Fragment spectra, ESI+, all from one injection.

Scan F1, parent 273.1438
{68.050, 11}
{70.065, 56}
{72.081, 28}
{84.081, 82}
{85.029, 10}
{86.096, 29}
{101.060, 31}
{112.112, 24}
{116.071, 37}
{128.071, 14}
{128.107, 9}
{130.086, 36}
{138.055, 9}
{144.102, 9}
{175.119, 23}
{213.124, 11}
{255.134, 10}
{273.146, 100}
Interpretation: Ion C12H21N2O5+, likely [M+H]+ of C12H20N2O5; structure open. Class: Carboxylic acids and derivatives. Confidence 0.81. Observed at 0.5 min.
Peak formulas, by exact mass: 68.050 C4H6N+; 70.065 C4H8N+; 72.081 C4H10N+; 84.081 C5H10N+; 85.029 C4H5O2+; 86.096 C5H12N+; 101.060 C5H9O2+; 112.112 C7H14N+; 116.071 C5H10NO2+; 128.071 C6H10NO2+; 128.107 C7H14NO+; 130.086 C6H12NO2+; 138.055 C7H8NO2+; 144.102 C7H14NO2+; 213.124 C10H17N2O3+ (C2H4O2 lost); 255.134 C12H19N2O4+ (H2O lost); 273.146 C12H21N2O5+ (precursor)

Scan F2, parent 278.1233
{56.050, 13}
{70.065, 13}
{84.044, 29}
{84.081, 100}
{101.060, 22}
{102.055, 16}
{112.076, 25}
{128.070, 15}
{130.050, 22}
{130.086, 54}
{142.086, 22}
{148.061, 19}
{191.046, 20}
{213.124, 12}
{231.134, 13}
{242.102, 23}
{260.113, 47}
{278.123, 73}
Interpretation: Ion formula probably C11H20NO7+. Confidence 0.70. Observed at 0.3 min.
Structure candidates for C11H19NO7 [M+H]+, most likely first: 8% O=C(CN1CCCC1C(=O)O)C(O)C(O)C(O)CO; 4% N-(1-Deoxy-1-fructosyl)proline, O=C(O)C1CCCN1CC1(O)OC(CO)C(O)C1O; 88% not listed
Peak formulas, by exact mass: 56.050 C3H6N+; 70.065 C4H8N+; 84.044 C4H6NO+; 84.081 C5H10N+; 101.060 C5H9O2+; 102.055 C4H8NO2+; 112.076 C6H10NO+; 128.070 C6H10NO2+; 130.050 C5H8NO3+; 130.086 C6H12NO2+; 142.086 C7H12NO2+; 148.061 C5H10NO4+; 242.102 C11H16NO5+ (2 H2O lost); 260.113 C11H18NO6+ (H2O lost); 278.123 C11H20NO7+ (precursor)

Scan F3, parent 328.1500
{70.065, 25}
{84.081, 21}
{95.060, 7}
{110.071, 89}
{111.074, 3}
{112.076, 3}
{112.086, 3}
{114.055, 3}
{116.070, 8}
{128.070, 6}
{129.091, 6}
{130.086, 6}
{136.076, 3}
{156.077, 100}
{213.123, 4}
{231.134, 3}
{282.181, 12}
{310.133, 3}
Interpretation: Ion formula probably C14H22N3O6+. Confidence 0.61. Observed at 0.5 min.
Peak formulas, by exact mass: 70.065 C4H8N+; 84.081 C5H10N+; 95.060 C5H7N2+; 110.071 C5H8N3+; 116.070 C5H10NO2+; 128.070 C6H10NO2+; 129.091 C7H13O2+; 130.086 C6H12NO2+; 156.077 C6H10N3O2+

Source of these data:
Organism: Mus musculus
MS platform: Q Exactive
Study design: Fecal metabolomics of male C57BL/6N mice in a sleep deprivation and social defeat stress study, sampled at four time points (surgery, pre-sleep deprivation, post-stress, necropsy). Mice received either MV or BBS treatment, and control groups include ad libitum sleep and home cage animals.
Strain: C57BL/6N
Extract: methanol-water (1:1)
Sleep: sleep deprivation
Material: stool
Time: surgery
Latitude and longitude as deposited: 42.06 N, 87.67 W
Method: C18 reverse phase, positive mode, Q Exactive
Treatment: BBS (control)
Data set: ONR Primary - Stool
Tags: sleep, GNPS, ONR, Stool, Metabolomics
MassIVE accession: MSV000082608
